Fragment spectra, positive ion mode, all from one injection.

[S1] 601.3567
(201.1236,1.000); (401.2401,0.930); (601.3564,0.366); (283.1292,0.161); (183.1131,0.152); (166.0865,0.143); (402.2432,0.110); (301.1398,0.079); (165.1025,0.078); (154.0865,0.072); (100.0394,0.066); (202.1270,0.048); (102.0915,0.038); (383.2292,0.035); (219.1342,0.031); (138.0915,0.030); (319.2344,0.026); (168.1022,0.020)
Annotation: deferrioxamine E, C27H48N6O9, [M+H]+, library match (level 2). SMILES O=C1CCC(=O)N(O)CCCCCNC(=O)CCC(=O)N(O)CCCCCNC(=O)CCC(=O)N(O)CCCCCN1. RT = 3.0 min.
Peak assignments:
100.0394 C4H6NO2+
102.0915 C5H12NO+
138.0915 C8H12NO+
154.0865 C8H12NO2+
165.1025 C9H13N2O+
166.0865 C9H12NO2+
168.1022 C9H14NO2+
183.1131 C9H15N2O2+
219.1342 C9H19N2O4+
283.1292 C13H19N2O5+
319.2344 C14H31N4O4+
401.2401 C18H33N4O6+
601.3564 C27H49N6O9+ (precursor)

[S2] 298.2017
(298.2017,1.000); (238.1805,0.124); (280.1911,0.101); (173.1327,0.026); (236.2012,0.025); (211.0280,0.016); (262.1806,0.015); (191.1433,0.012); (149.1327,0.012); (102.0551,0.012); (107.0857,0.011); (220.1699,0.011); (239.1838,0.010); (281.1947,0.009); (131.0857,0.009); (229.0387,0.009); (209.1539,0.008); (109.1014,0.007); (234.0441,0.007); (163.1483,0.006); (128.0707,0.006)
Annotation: Composition C16H28NO4+; not identified further. RT = 3.0 min.
Peak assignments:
102.0551 C4H8NO2+
107.0857 C8H11+
109.1014 C8H13+
128.0707 C6H10NO2+
131.0857 C10H11+
149.1327 C11H17+
163.1483 C12H19+
173.1327 C13H17+
191.1433 C13H19O+
209.1539 C13H21O2+
220.1699 C14H22NO+
236.2012 C15H26NO+
238.1805 C14H24NO2+
262.1806 C16H24NO2+
280.1911 C16H26NO3+
298.2017 C16H28NO4+ (precursor)

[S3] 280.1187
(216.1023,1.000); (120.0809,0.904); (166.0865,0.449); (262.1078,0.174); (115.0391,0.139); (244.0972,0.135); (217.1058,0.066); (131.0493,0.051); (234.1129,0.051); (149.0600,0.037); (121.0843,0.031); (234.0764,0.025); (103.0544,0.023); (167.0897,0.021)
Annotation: Likely formula C14H17NO5 ([M+H]+, ion C14H18NO5+). RT = 3.1 min.
Peak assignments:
115.0391 C5H7O3+
120.0809 C8H10N+
131.0493 C9H7O+
166.0865 C9H12NO2+
216.1023 C13H14NO2+
234.1129 C13H16NO3+
244.0972 C14H14NO3+
262.1078 C14H16NO4+
Ranked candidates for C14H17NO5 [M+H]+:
5-[[(1S)-1-carboxy-2-phenylethyl]amino]-5-oxopentanoic acid, O=C(O)CCCC(=O)NC(Cc1ccccc1)C(=O)O, p=0.14
CC(CC(=O)NC(Cc1ccccc1)C(=O)O)C(=O)O (in silico), p=0.04
CC(CC(=O)O)C(=O)NC(Cc1ccccc1)C(=O)O (in silico), p=0.04
something else, p=0.78

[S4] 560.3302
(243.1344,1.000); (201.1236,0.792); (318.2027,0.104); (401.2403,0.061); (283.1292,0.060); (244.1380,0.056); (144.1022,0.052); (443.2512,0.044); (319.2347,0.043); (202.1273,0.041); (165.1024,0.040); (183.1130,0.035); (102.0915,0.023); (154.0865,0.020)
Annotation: Likely formula C25H45N5O9 ([M+H]+, ion C25H46N5O9+). RT = 3.1 min.
Peak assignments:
144.1022 C7H14NO2+
243.1344 C11H19N2O4+
283.1292 C13H19N2O5+
318.2027 C14H28N3O5+
319.2347 C14H31N4O4+
401.2403 C18H33N4O6+
443.2512 C20H35N4O7+
Ranked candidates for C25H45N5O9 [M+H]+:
CC(=O)N(O)CCCCCNC(=O)CCC(=O)N(O)CCCCCNC(=O)CCC(=O)N(O)CCCCC=O (in silico), p=0.09
CC(=O)N(O)CCCCCNC(=O)CCC(=O)N(O)CCCCCNC(=O)CCC(=O)NC(C(=O)O)C(C)C (in silico), p=0.03
something else, p=0.88

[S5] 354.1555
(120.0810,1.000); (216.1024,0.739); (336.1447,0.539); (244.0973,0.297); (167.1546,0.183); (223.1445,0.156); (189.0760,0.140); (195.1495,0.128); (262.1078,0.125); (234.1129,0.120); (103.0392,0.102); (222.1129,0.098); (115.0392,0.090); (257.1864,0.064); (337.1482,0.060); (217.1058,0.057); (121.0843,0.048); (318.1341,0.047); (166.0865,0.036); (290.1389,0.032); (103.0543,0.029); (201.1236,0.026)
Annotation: Likely formula C17H23NO7 ([M+H]+, ion C17H24NO7+). RT = 3.1 min.
Peak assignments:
103.0392 C4H7O3+
115.0392 C5H7O3+
120.0810 C8H10N+
189.0760 C8H13O5+
216.1024 C13H14NO2+
222.1129 C12H16NO3+
234.1129 C13H16NO3+
244.0973 C14H14NO3+
262.1078 C14H16NO4+
318.1341 C17H20NO5+
336.1447 C17H22NO6+

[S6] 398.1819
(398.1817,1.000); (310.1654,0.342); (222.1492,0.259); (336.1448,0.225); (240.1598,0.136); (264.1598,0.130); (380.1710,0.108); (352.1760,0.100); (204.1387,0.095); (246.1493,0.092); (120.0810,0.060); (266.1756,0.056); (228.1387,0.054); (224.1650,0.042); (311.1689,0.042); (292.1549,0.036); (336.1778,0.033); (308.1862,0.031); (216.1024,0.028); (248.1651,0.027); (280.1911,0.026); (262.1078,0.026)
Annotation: Composition C19H28NO8+; not identified further. RT = 3.1 min.
Peak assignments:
120.0810 C8H10N+
204.1387 C13H18NO+
216.1024 C13H14NO2+
222.1492 C13H20NO2+
224.1650 C13H22NO2+
228.1387 C15H18NO+
240.1598 C13H22NO3+
246.1493 C15H20NO2+
248.1651 C15H22NO2+
262.1078 C14H16NO4+
264.1598 C15H22NO3+
266.1756 C15H24NO3+
280.1911 C16H26NO3+
292.1549 C16H22NO4+
308.1862 C17H26NO4+
310.1654 C16H24NO5+
336.1448 C17H22NO6+
352.1760 C18H26NO6+
380.1710 C19H26NO7+
398.1817 C19H28NO8+ (precursor)

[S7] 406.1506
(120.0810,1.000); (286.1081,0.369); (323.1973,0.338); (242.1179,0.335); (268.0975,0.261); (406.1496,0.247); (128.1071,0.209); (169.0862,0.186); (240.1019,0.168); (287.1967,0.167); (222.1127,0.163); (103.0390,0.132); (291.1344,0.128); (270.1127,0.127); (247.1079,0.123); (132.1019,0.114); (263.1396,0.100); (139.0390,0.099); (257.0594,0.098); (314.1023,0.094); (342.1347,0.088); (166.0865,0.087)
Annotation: Composition C20H24NO8+; not identified further. RT = 3.1 min.
Peak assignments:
103.0390 C4H7O3+
120.0810 C8H10N+
128.1071 C7H14NO+
132.1019 C6H14NO2+
139.0390 C7H7O3+
166.0865 C9H12NO2+
169.0862 C9H13O3+
222.1127 C12H16NO3+
240.1019 C15H14NO2+
242.1179 C15H16NO2+
268.0975 C16H14NO3+
270.1127 C16H16NO3+
286.1081 C16H16NO4+
314.1023 C17H16NO5+
342.1347 C19H20NO5+
406.1496 C20H24NO8+ (precursor)

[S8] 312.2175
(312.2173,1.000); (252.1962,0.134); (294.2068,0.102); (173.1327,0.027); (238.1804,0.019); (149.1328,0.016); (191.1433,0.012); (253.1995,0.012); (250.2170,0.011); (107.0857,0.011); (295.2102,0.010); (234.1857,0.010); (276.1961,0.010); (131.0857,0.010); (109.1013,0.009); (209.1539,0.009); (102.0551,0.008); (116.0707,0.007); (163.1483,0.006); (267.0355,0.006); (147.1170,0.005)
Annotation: Composition C17H30NO4+; not identified further. RT = 3.2 min.
Peak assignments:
102.0551 C4H8NO2+
107.0857 C8H11+
109.1013 C8H13+
116.0707 C5H10NO2+
131.0857 C10H11+
149.1328 C11H17+
163.1483 C12H19+
191.1433 C13H19O+
209.1539 C13H21O2+
234.1857 C15H24NO+
238.1804 C14H24NO2+
250.2170 C16H28NO+
252.1962 C15H26NO2+
276.1961 C17H26NO2+
294.2068 C17H28NO3+
312.2173 C17H30NO4+ (precursor)
Ranked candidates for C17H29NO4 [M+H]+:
COCCC(=O)NCC1C=C(C)C(CC(=O)O)CC1C(C)C, p=0.11
something else, p=0.89

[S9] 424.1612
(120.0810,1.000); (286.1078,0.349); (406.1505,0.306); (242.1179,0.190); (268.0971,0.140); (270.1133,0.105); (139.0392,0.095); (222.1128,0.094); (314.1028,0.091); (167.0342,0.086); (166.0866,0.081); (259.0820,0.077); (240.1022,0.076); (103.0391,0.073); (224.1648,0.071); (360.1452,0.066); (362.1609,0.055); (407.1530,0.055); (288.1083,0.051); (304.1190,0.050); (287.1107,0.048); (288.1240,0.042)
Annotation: Likely formula C20H25NO9 ([M+H]+, ion C20H26NO9+). Class: Carboxylic acids and derivatives. RT = 3.2 min.
Peak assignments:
103.0391 C4H7O3+
120.0810 C8H10N+
139.0392 C7H7O3+
166.0866 C9H12NO2+
167.0342 C8H7O4+
222.1128 C12H16NO3+
224.1648 C13H22NO2+
240.1022 C15H14NO2+
242.1179 C15H16NO2+
259.0820 C11H15O7+
270.1133 C16H16NO3+
286.1078 C16H16NO4+
288.1083 C12H18NO7+
288.1240 C16H18NO4+
304.1190 C16H18NO5+
314.1028 C17H16NO5+
360.1452 C19H22NO6+
362.1609 C19H24NO6+
406.1505 C20H24NO8+

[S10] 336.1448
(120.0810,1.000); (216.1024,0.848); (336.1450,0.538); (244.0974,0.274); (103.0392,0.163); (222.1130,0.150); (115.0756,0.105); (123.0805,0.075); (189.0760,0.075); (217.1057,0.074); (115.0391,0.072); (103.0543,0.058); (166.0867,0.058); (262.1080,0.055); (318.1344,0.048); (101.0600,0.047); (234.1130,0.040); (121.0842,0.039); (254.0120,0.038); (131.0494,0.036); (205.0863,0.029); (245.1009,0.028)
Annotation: Composition C17H22NO6+; not identified further. RT = 3.2 min.
Peak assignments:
101.0600 C5H9O2+
103.0392 C4H7O3+
103.0543 C8H7+
115.0391 C5H7O3+
115.0756 C6H11O2+
120.0810 C8H10N+
123.0805 C8H11O+
166.0867 C9H12NO2+
189.0760 C8H13O5+
216.1024 C13H14NO2+
222.1130 C12H16NO3+
234.1130 C13H16NO3+
244.0974 C14H14NO3+
262.1080 C14H16NO4+
318.1344 C17H20NO5+
336.1450 C17H22NO6+ (precursor)

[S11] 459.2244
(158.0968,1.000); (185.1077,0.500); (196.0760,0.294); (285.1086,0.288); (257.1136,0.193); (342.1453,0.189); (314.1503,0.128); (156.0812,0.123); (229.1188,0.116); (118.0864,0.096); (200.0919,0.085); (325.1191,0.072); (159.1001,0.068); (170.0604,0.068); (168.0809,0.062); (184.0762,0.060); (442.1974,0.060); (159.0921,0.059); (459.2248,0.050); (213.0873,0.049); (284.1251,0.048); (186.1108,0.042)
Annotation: Likely formula C23H30N4O6 ([M+H]+, ion C23H31N4O6+). RT = 3.2 min.
Peak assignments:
118.0864 C5H12NO2+
156.0812 C11H10N+
158.0968 C11H12N+
159.0921 C10H11N2+
168.0809 C12H10N+
170.0604 C11H8NO+
184.0762 C12H10NO+
185.1077 C12H13N2+
196.0760 C13H10NO+
200.0919 C9H14NO4+
213.0873 C9H13N2O4+
229.1188 C10H17N2O4+
257.1136 C11H17N2O5+
284.1251 C12H18N3O5+
285.1086 C12H17N2O6+
314.1503 C17H20N3O3+
325.1191 C18H17N2O4+
342.1453 C18H20N3O4+
442.1974 C23H28N3O6+
459.2248 C23H31N4O6+ (precursor)

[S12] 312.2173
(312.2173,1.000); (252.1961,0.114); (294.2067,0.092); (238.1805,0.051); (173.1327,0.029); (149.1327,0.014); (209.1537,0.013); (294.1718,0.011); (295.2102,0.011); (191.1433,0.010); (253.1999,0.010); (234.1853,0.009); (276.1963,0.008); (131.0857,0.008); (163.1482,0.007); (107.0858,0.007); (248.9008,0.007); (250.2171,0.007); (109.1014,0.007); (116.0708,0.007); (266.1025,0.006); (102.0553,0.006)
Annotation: Composition C17H30NO4+; not identified further. RT = 3.2 min.
Peak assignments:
102.0553 C4H8NO2+
107.0858 C8H11+
109.1014 C8H13+
116.0708 C5H10NO2+
131.0857 C10H11+
149.1327 C11H17+
163.1482 C12H19+
191.1433 C13H19O+
209.1537 C13H21O2+
234.1853 C15H24NO+
238.1805 C14H24NO2+
250.2171 C16H28NO+
252.1961 C15H26NO2+
276.1963 C17H26NO2+
294.2067 C17H28NO3+
312.2173 C17H30NO4+ (precursor)
Ranked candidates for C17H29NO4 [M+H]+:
COCCC(=O)NCC1C=C(C)C(CC(=O)O)CC1C(C)C, p=0.11
something else, p=0.89

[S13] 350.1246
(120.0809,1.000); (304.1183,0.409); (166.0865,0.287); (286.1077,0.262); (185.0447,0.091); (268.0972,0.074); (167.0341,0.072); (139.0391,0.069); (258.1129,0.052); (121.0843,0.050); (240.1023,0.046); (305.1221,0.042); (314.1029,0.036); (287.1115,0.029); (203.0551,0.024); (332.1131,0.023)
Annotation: Likely formula C17H19NO7 ([M+H]+, ion C17H20NO7+). RT = 3.3 min.
Peak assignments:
120.0809 C8H10N+
139.0391 C7H7O3+
166.0865 C9H12NO2+
167.0341 C8H7O4+
185.0447 C8H9O5+
240.1023 C15H14NO2+
258.1129 C15H16NO3+
268.0972 C16H14NO3+
286.1077 C16H16NO4+
304.1183 C16H18NO5+

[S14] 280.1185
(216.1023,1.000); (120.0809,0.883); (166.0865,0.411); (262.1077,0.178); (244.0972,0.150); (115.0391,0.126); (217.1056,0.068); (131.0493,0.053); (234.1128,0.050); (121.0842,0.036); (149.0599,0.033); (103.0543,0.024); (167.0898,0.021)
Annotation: Composition C14H18NO5+; not identified further. Class: Carboxylic acids and derivatives. RT = 3.3 min.
Peak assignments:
115.0391 C5H7O3+
120.0809 C8H10N+
131.0493 C9H7O+
166.0865 C9H12NO2+
216.1023 C13H14NO2+
234.1128 C13H16NO3+
244.0972 C14H14NO3+
262.1077 C14H16NO4+

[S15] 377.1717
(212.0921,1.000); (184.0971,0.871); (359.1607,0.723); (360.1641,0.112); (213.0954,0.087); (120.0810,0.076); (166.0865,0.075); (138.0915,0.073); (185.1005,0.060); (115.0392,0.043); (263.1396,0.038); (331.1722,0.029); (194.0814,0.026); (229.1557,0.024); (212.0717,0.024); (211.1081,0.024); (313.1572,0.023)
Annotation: Likely formula C19H24N2O6 ([M+H]+, ion C19H25N2O6+). RT = 3.6 min.
Peak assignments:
115.0392 C5H7O3+
120.0810 C8H10N+
138.0915 C8H12NO+
166.0865 C9H12NO2+
184.0971 C9H14NO3+
212.0921 C10H14NO4+
359.1607 C19H23N2O5+
Ranked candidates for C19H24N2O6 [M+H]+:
O=C(O)CCCC(=O)N1CCCC1C(=O)NC(Cc1ccccc1)C(=O)O (in silico), p=0.16
something else, p=0.84

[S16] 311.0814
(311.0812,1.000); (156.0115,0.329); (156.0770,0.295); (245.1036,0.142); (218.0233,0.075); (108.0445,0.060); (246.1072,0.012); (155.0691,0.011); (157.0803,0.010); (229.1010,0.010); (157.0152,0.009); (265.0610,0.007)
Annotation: C12H14N4O4S, seen as [M+H]+. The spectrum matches Sulfadimethoxine, c1cc(S(=O)(=O)Nc2cc(OC)nc(OC)n2)ccc1N (MSI level 2). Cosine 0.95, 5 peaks. RT = 3.9 min.
Peak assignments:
108.0445 C6H6NO+
156.0115 C6H6NO2S+ (piece *S(=O)(=O)c1ccc(N)cc1)
156.0770 C6H10N3O2+ (piece *Nc1cc(OC)nc(OC)n1)
218.0233 C6H8N3O4S+ (piece *S(=O)(=O)Nc1cc(OC)nc(OC)n1)
245.1036 C12H13N4O2+
311.0812 C12H15N4O4S+ (precursor)

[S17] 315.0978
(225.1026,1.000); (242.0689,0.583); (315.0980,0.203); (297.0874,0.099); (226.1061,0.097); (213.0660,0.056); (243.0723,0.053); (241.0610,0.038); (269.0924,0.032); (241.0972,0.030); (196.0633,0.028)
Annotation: Likely formula C16H14N2O5 ([M+H]+, ion C16H15N2O5+). RT = 4.0 min.
Peak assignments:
213.0660 C12H9N2O2+
225.1026 C14H13N2O+
242.0689 C13H10N2O3+•
297.0874 C16H13N2O4+
315.0980 C16H15N2O5+ (precursor)

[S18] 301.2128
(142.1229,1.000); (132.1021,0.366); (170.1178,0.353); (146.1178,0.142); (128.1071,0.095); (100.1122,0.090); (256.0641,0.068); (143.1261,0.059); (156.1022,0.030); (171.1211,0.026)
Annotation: Likely formula C15H28N2O4 ([M+H]+, ion C15H29N2O4+). RT = 4.0 min.
Peak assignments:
100.1122 C6H14N+
128.1071 C7H14NO+
132.1021 C6H14NO2+
142.1229 C8H16NO+
146.1178 C7H16NO2+
170.1178 C9H16NO2+

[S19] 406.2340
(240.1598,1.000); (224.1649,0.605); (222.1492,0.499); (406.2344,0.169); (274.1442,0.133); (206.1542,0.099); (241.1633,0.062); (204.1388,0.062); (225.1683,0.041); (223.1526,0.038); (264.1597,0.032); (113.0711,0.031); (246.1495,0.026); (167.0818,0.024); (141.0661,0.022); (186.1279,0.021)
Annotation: Ion formula probably C21H32N3O5+. RT = 4.1 min.
Peak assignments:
204.1388 C13H18NO+
206.1542 C13H20NO+
222.1492 C13H20NO2+
224.1649 C13H22NO2+
240.1598 C13H22NO3+
274.1442 C16H20NO3+
406.2344 C21H32N3O5+ (precursor)

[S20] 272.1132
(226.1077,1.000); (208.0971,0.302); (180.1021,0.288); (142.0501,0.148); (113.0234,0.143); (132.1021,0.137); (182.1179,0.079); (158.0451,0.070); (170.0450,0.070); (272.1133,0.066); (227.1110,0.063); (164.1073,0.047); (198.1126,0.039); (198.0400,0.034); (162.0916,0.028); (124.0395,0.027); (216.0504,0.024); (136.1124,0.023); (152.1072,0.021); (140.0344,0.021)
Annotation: Composition C12H18NO6+; not identified further. RT = 4.2 min.
Peak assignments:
113.0234 C5H5O3+
132.1021 C6H14NO2+
142.0501 C6H8NO3+
158.0451 C6H8NO4+
164.1073 C10H14NO+
170.0450 C7H8NO4+
180.1021 C10H14NO2+
182.1179 C10H16NO2+
208.0971 C11H14NO3+
226.1077 C11H16NO4+
272.1133 C12H18NO6+ (precursor)

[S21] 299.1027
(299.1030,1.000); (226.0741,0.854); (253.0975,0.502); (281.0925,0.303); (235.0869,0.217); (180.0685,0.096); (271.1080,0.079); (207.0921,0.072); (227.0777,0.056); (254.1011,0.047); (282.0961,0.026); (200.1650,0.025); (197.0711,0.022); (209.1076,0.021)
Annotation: Composition C16H15N2O4+; not identified further. Class: Harmala alkaloids. RT = 4.3 min.
Peak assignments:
180.0685 C12H8N2+•
207.0921 C14H11N2+
226.0741 C13H10N2O2+•
235.0869 C15H11N2O+
253.0975 C15H13N2O2+
271.1080 C15H15N2O3+
281.0925 C16H13N2O3+
299.1030 C16H15N2O4+ (precursor)

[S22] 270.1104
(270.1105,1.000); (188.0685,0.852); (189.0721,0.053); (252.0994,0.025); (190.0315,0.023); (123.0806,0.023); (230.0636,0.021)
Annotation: Likely formula C14H17NO3 ([M+Na]+, ion C14H17NNaO3+). RT = 4.3 min.
Peak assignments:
188.0685 C9H11NNaO2+
270.1105 C14H17NNaO3+ (precursor)
Ranked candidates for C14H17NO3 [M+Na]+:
2-(3-methylbut-2-enoylamino)-3-phenylpropanoic acid, CC(C)=CC(=O)NC(Cc1ccccc1)C(=O)O, p=0.33
2-(pent-2-enoylamino)-3-phenylpropanoic acid, CCC=CC(=O)NC(Cc1ccccc1)C(=O)O (in silico), p=0.06
something else, p=0.61

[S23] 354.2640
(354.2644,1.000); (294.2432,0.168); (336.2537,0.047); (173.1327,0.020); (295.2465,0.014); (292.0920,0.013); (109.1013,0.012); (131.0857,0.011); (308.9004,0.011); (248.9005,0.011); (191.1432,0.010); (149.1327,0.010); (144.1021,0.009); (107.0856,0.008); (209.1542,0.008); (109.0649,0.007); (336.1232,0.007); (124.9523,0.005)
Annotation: Composition C20H36NO4+; not identified further. RT = 4.3 min.
Peak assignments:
107.0856 C8H11+
109.0649 C7H9O+
109.1013 C8H13+
131.0857 C10H11+
144.1021 C7H14NO2+
149.1327 C11H17+
173.1327 C13H17+
191.1432 C13H19O+
209.1542 C13H21O2+
294.2432 C18H32NO2+
336.2537 C20H34NO3+
354.2644 C20H36NO4+ (precursor)

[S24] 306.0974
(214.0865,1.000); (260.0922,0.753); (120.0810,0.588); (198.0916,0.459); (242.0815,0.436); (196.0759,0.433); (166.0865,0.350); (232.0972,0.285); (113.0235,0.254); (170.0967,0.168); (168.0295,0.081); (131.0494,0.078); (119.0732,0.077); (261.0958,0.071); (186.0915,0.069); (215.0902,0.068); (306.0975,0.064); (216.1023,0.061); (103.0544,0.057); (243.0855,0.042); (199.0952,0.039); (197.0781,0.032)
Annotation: Composition C15H16NO6+; not identified further. RT = 4.4 min.
Peak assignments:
103.0544 C8H7+
113.0235 C5H5O3+
120.0810 C8H10N+
131.0494 C9H7O+
166.0865 C9H12NO2+
168.0295 C7H6NO4+
170.0967 C12H12N+
186.0915 C12H12NO+
196.0759 C13H10NO+
198.0916 C13H12NO+
214.0865 C13H12NO2+
216.1023 C13H14NO2+
232.0972 C13H14NO3+
242.0815 C14H12NO3+
260.0922 C14H14NO4+
306.0975 C15H16NO6+ (precursor)

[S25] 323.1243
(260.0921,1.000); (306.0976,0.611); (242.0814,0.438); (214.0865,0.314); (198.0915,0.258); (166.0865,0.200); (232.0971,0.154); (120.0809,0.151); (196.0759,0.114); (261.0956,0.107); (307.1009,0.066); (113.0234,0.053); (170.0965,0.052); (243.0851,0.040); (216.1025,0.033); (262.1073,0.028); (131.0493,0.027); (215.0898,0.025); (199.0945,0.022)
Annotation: Likely formula C15H15NO6 ([M+NH4]+, ion C15H19N2O6+). RT = 4.4 min.
Peak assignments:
113.0234 C5H5O3+
120.0809 C8H10N+
166.0865 C9H12NO2+
170.0965 C12H12N+
196.0759 C13H10NO+
198.0915 C13H12NO+
214.0865 C13H12NO2+
232.0971 C13H14NO3+
242.0814 C14H12NO3+
260.0921 C14H14NO4+
306.0976 C15H16NO6+

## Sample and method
Organism or sample type: Streptomyces sp. BK340
Acquired on: Q Exactive
Sample: medium: R2A; method: C18 reverse phase, positive mode, Q Exactive; material: culture supernatant; extract: methanol-water (1:1); strain: Streptomyces sp. BK340
Dataset: Populus trees 153 microbial isolates
Tags: Populus tree, Plant-microbiome
